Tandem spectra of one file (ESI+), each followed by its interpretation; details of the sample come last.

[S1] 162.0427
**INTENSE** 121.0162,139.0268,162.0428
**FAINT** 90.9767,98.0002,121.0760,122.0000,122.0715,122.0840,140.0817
Unassigned. Eluted at 5.8 min.

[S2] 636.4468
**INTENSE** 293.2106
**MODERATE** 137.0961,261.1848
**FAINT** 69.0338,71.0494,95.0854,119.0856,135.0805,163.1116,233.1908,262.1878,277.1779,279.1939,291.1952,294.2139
Not annotated. Eluted at 5.9 min.

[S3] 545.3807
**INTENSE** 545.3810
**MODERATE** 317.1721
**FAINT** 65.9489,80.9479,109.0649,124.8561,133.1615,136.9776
No annotation. Eluted at 5.9 min.

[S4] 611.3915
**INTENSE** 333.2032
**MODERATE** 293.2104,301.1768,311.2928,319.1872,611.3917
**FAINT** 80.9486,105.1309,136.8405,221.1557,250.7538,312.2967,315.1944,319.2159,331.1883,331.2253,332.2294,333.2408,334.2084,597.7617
Not annotated. Eluted at 6.0 min.

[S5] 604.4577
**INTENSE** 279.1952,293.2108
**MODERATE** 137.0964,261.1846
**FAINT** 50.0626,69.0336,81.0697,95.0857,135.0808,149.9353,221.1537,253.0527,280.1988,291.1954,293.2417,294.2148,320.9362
Unknown. Eluted at 6.1 min.

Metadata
Source given for the study: environmental samples
Mass spectrometer: Q Exactive
Preparation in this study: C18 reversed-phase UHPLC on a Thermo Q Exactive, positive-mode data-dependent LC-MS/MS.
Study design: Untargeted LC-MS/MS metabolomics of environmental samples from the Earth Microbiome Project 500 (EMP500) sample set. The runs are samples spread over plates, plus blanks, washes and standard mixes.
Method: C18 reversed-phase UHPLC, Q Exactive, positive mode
Title: EMP 500 Metabolomics
Repository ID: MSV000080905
